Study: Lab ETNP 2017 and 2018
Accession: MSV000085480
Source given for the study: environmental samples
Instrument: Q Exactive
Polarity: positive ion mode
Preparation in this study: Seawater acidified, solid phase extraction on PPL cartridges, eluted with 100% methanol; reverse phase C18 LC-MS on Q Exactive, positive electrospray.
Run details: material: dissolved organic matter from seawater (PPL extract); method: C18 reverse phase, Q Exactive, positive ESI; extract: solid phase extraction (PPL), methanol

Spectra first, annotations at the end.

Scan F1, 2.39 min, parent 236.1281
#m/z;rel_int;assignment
159.105;2;
172.112;16;C12H14N+ (CH2O2 + H2O lost)
174.128;7;C12H16N+ (CH2O3 lost)
176.107;3;C11H14NO+ (C2H4O2 lost)
190.121;6;
200.107;50;C13H14NO+ (2 H2O lost)
218.118;66;C13H16NO2+ (H2O lost)
218.154;3;
236.128;100;C13H18NO3+ (precursor)
Scan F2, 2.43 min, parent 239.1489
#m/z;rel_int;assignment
89.060;100;C4H9O2+
114.066;10;
126.091;20;
133.086;47;C6H13O3+
151.096;4;C6H15O4+ (C4H8O2 lost)
177.139;5;
194.103;5;
203.118;5;
221.129;15;
221.165;6;
Scan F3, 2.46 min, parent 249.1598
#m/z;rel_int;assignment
188.144;4;C13H18N+ (CH3NO2 lost)
214.123;7;C14H16NO+ (H2O + NH3 lost)
231.116;9;
231.149;100;C14H19N2O+ (H2O lost)
249.159;50;C14H21N2O2+ (precursor)
Scan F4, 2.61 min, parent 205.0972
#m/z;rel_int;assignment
118.065;11;C8H8N+ (C3H5NO2 lost)
132.081;5;C9H10N+ (C2H3NO2 lost)
144.081;13;C10H10N+ (CH3NO2 lost)
146.060;77;C9H8NO+ (C2H5NO lost)
159.092;7;C10H11N2+ (CH2O2 lost)
170.060;4;C11H8NO+ (H2O + NH3 lost)
188.071;100;C11H10NO2+ (NH3 lost)
205.097;6;C11H13N2O2+ (precursor)
Scan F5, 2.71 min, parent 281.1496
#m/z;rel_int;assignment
96.081;2;C6H10N+
123.079;4;
124.076;10;C7H10NO+
168.102;3;C9H14NO2+
176.107;3;C11H14NO+
178.111;4;C10H14N2O+•
179.118;2;C10H15N2O+
193.134;3;C11H17N2O+ (C3H4O3 lost)
194.118;2;C11H16NO2+ (C3H5NO2 lost)
195.113;3;C10H15N2O2+ (C4H6O2 lost)
217.059;2;
219.149;2;C13H19N2O+ (CH2O3 lost)
224.128;2;C12H18NO3+ (C2H3NO lost)
234.961;3;
235.145;9;C13H19N2O2+ (CH2O2 lost)
236.129;3;C13H18NO3+ (CH3NO lost)
240.123;2;C12H18NO4+ (C2H3N lost)
245.129;9;C14H17N2O2+ (2 H2O lost)
246.113;2;C14H16NO3+ (H2O + NH3 lost)
263.140;22;C14H19N2O3+ (H2O lost)
264.124;3;C14H18NO4+ (NH3 lost)
281.150;100;C14H21N2O4+ (precursor)
Scan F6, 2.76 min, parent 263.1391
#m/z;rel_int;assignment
95.049;1;C6H7O+
119.086;1;C9H11+
148.112;1;
159.117;1;C12H15+
176.107;24;C11H14NO+ (C3H5NO2 lost)
186.128;1;C13H16N+ (CH3NO3 lost)
193.884;1;
200.108;2;C13H14NO+ (CH5NO2 lost)
201.140;1;
202.123;6;C13H16NO+ (CH3NO2 lost)
203.119;1;C12H15N2O+ (C2H4O2 lost)
217.134;3;C13H17N2O+ (CH2O2 lost)
219.150;1;
227.118;2;C14H15N2O+ (2 H2O lost)
231.149;2;
245.128;15;C14H17N2O2+ (H2O lost)
245.154;1;
245.166;2;
246.112;2;C14H16NO3+ (NH3 lost)
246.122;1;
246.149;18;
263.140;100;C14H19N2O3+ (precursor)
Scan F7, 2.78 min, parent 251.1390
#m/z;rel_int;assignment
93.070;1;
94.065;3;C6H8N+
122.060;9;C7H8NO+
138.055;4;C7H8NO2+
139.087;3;C7H11N2O+
140.071;35;C7H10NO2+
154.086;1;
165.066;2;C8H9N2O2+ (C5H10O lost)
165.102;1;
188.106;1;
189.090;1;
190.123;1;
192.101;2;C11H14NO2+ (C2H5NO lost)
205.134;11;C12H17N2O+ (CH2O2 lost)
206.118;3;C12H16NO2+ (CH3NO lost)
210.112;2;C11H16NO3+ (C2H3N lost)
215.118;2;C13H15N2O+ (2 H2O lost)
219.111;1;
233.128;37;C13H17N2O2+ (H2O lost)
233.167;1;
234.113;11;C13H16NO3+ (NH3 lost)
251.139;100;C13H19N2O3+ (precursor)
Scan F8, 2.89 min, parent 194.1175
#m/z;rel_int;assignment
107.049;2;
111.968;3;
129.979;2;
130.016;3;
135.044;14;C8H7O2+ (C3H9N lost)
136.076;4;C8H10NO+ (C3H6O lost)
142.978;2;
148.076;2;
148.113;1;
150.091;3;C9H12NO+ (C2H4O lost)
151.075;17;C9H11O2+ (C2H5N lost)
160.081;36;
161.083;3;
170.973;4;
176.070;2;
176.083;2;
176.107;45;C11H14NO+ (H2O lost)
176.144;2;
194.118;100;C11H16NO2+ (precursor)
Scan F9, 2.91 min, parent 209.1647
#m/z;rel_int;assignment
82.065;14;C5H8N+
83.086;21;C6H11+
84.081;4;
84.960;42;
85.963;7;
100.112;96;C6H14N+
102.970;12;
110.060;14;C6H8NO+ (C6H13N lost)
120.981;7;
124.076;5;C7H10NO+ (C5H11N lost)
125.986;4;
127.087;12;C6H11N2O+ (C6H10 lost)
128.071;6;
139.087;25;C7H11N2O+ (C5H10 lost)
143.997;16;
145.001;9;
164.107;22;C10H14NO+ (C2H7N lost)
191.116;6;
192.102;14;
209.165;100;C12H21N2O+ (precursor)
Scan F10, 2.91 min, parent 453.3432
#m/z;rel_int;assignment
100.112;39;C6H14N+
209.165;24;C12H21N2O+
227.175;100;C12H23N2O2+
Scan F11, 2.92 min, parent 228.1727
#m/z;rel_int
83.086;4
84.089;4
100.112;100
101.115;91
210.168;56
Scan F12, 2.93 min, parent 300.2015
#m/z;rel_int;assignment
89.060;100;C4H9O2+
100.112;11;
133.086;60;C6H13O3+
177.112;17;
209.165;5;
227.176;22;
239.149;3;
283.175;43;C12H27O7+ (NH3 lost)
Scan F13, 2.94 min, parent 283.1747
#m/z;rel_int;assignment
85.076;4;
89.060;100;C4H9O2+
133.086;46;C6H13O3+
147.092;4;
177.112;10;C8H17O4+
265.152;12;
283.173;25;C12H27O7+ (precursor)
Scan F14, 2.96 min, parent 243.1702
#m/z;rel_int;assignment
81.070;10;C6H9+
98.096;32;C6H12N+
99.080;9;C6H11O+
100.076;6;C5H10NO+
111.044;5;C6H7O2+
116.107;13;C6H14NO+
128.071;10;C6H10NO2+
164.144;3;
198.149;64;C11H20NO2+ (CH3NO lost)
208.133;3;
226.144;100;C12H20NO3+ (NH3 lost)
243.171;9;C12H23N2O3+ (precursor)
Scan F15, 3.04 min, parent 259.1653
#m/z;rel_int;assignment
96.081;3;
100.076;4;C5H10NO+
111.044;5;C6H7O2+
114.091;100;C6H12NO+
128.071;10;C6H10NO2+
214.144;8;C11H20NO3+ (CH3NO lost)
224.128;3;
242.139;12;C12H20NO4+ (NH3 lost)
Scan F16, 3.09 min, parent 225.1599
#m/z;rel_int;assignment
81.070;2;
98.096;59;C6H12N+
138.091;2;
180.102;3;C10H14NO2+ (C2H7N lost)
181.076;22;
207.115;3;
207.149;2;C12H19N2O+ (H2O lost)
208.097;2;
225.160;100;C12H21N2O2+ (precursor)
Scan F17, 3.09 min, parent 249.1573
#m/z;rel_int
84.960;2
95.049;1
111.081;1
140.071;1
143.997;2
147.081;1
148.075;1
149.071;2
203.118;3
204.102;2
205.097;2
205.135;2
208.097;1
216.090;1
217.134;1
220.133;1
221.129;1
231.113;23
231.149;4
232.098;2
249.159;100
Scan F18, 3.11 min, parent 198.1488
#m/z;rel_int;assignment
93.070;2;C7H9+
97.991;4;
98.096;15;C6H12N+
110.060;1;C6H8NO+ (C5H12O lost)
111.080;2;C7H11O+ (C4H9NO lost)
115.964;4;
116.002;3;
121.065;3;C8H9O+ (C3H11NO lost)
126.955;3;
130.098;3;
133.974;2;
138.091;6;C8H12NO+ (C3H8O lost)
138.127;2;C9H16N+ (C2H4O2 lost)
139.076;4;C8H11O2+ (C3H9N lost)
144.966;3;
152.107;2;C9H14NO+ (C2H6O lost)
153.091;2;C9H13O2+ (C2H7N lost)
157.086;2;
166.086;2;
180.102;7;
181.086;2;
198.148;100;C11H20NO2+ (precursor)
Scan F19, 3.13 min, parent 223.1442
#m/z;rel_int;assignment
86.097;5;C5H12N+
135.092;3;C8H11N2+ (C4H8O2 lost)
149.023;2;
163.111;2;
176.980;2;
177.139;12;C11H17N2+ (CH2O2 lost)
178.087;2;
205.097;2;
205.134;67;C12H17N2O+ (H2O lost)
206.117;2;
223.144;100;C12H19N2O2+ (precursor)
Scan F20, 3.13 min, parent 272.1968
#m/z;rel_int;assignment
83.086;34;C6H11+
100.076;4;C5H10NO+
100.112;52;C6H14N+
128.071;6;C6H10NO2+
128.107;90;C7H14NO+
145.133;14;C7H17N2O+
208.097;7;
209.165;25;C12H21N2O+ (CH5NO2 lost)
227.175;100;C12H23N2O2+ (CH3NO lost)
255.170;83;C13H23N2O3+ (NH3 lost)
272.197;20;C13H26N3O3+ (precursor)

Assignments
F1 (236.1281): C13H18NO3+; most likely C13H17NO3 as [M+H]+. No structure assigned.
Ranked candidates for C13H17NO3 [M+H]+: 0.08 Virosine B, O=C1C=C2CC3C(O)CC2(O1)C1CCCCN31; 0.04 O=C1C=C2CC(O)C3CC2(O1)C1CCCCN31; 0.88 not listed
F2 (239.1489): Composition C10H23O6+; not identified further. Likely class: Organooxygen compounds. Possibly formed in the source.
F3 (249.1598): C14H21N2O2+; most likely C14H20N2O2 as [M+H]+. No structure assigned.
F4 (205.0972): Neutral formula C11H12N2O2 ([M+H]+); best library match Tryptophan, SMILES NC(Cc1c[nH]c2ccccc12)C(=O)O. The isomer O=C(O)CNCc1c[nH]c2ccccc12 fits about as well.
F5 (281.1496): Composition C14H21N2O4+; not identified further.
F6 (263.1391): Composition C14H19N2O3+; not identified further.
F7 (251.1390): Composition C13H19N2O3+; not identified further.
F8 (194.1175): Composition C11H16NO2+; not identified further.
F9 (209.1647): Composition C12H21N2O+; not identified further.
F10 (453.3432): Composition C24H45N4O4+; not identified further.
F11 (228.1727): No confident match or formula.
F12 (300.2015): [M+NH4]+ of C12H26O7: Hexaethylene glycol, OCCOCCOCCOCCOCCOCCO.
Ranked candidates for C12H26O7 [M+NH4]+: 0.93 Hexaethylene glycol, OCCOCCOCCOCCOCCOCCO; 0.07 not listed
F13 (283.1747): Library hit: Hexaethylene glycol; C12H26O7; [M+H]+; OCCOCCOCCOCCOCCOCCO. Possibly an in-source product of F12.
F14 (243.1702): Composition C12H23N2O3+; not identified further.
Ranked candidates for C12H22N2O3 [M+H]+: 0.11 NC(=O)CCCCC(=O)NCCCCCC=O (in silico); 0.89 not listed
F15 (259.1653): C12H23N2O4+; most likely C12H22N2O4 as [M+H]+. No structure assigned.
Ranked candidates for C12H22N2O4 [M+H]+: 0.11 NC(=O)CCCCC(=O)NCCCCCC(=O)O (in silico); 0.89 not listed
F16 (225.1599): Composition C12H21N2O2+; not identified further.
F17 (249.1573): No annotation.
F18 (198.1488): Composition C11H20NO2+; not identified further.
F19 (223.1442): Composition C12H19N2O2+; not identified further.
F20 (272.1968): Composition C13H26N3O3+; not identified further.
